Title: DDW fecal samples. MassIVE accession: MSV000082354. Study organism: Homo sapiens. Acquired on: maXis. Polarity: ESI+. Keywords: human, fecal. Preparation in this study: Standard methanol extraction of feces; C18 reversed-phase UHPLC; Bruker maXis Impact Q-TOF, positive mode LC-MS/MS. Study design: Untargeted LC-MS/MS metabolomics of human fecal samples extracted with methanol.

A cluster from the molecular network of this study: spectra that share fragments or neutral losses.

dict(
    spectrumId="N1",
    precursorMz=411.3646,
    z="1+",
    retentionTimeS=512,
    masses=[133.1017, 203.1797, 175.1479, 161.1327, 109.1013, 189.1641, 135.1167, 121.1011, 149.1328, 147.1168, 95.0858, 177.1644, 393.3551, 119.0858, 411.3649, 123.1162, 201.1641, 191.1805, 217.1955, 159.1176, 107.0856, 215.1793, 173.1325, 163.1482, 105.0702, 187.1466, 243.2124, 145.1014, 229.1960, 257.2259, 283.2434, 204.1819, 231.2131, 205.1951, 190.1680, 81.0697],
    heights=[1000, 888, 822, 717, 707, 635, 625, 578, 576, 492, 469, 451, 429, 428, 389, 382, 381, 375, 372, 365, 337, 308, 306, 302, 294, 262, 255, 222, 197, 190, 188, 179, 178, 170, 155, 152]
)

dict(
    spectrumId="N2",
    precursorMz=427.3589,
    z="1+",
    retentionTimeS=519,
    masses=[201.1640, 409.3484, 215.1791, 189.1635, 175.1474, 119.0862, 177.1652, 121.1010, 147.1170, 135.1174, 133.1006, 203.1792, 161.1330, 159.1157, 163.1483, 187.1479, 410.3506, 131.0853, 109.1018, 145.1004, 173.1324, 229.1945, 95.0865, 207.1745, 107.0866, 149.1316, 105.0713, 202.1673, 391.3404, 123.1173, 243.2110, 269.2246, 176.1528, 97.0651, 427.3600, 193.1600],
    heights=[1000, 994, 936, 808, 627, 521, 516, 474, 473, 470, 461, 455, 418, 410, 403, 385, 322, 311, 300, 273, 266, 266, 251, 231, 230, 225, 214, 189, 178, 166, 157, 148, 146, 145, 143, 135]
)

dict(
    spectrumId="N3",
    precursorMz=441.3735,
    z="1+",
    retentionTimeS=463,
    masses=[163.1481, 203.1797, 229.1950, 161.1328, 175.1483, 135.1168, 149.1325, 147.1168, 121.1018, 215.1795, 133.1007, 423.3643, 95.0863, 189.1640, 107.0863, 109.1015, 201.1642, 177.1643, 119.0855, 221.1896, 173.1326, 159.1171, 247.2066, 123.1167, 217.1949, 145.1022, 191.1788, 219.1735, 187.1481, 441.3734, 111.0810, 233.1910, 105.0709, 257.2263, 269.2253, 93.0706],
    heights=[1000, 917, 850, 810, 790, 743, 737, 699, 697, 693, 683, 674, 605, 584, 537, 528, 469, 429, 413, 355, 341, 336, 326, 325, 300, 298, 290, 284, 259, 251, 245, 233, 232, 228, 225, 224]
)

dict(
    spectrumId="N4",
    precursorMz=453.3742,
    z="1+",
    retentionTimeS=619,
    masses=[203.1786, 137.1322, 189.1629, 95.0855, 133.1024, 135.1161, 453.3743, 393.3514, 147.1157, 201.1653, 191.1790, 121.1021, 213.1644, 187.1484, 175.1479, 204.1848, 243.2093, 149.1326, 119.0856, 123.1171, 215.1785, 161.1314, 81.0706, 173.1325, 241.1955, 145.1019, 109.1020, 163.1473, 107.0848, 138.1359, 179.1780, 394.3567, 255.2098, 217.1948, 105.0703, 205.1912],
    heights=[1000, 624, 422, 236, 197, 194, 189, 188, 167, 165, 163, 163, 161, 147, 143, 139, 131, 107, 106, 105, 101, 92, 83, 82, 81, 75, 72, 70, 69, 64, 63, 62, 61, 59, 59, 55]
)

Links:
N3 = N1 +CH2O (30.0089)
N3 = N2 +CH2 (14.0146)
N4 = N1 +C2H2O (42.0096)

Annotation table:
N3: Neutral formula C30H48O2 ([M+H]+); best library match Soyaspongenol C, SMILES CC1(C)C=CC2(C)CCC3(C)C(=CCC4C5(C)CCC(O)C(C)(CO)C5CCC43C)C2C1.
N1: Fragments: 203.1797 C15H23+, 175.1479 C13H19+, 133.1017 C10H13+. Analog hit: Soyaspongenol C | CC1(C)C=CC2(C)CCC3(C)C(=CCC4C5(C)CCC(O)C(C)(CO)C5CCC43C)C2C1 | [M+H]+ | delta -30.0106 | -CH2O. So [M+H]+ of C29H46O. The formula is firmer than the structure.
N2: The ion is C29H47O2+.
N4: Fragments: 393.3514 C29H45+, 203.1786 C15H23+, 189.1629 C14H21+, 137.1322 C10H17+, 135.1161 C10H15+, 95.0855 C7H11+. The ion is C31H49O2+.
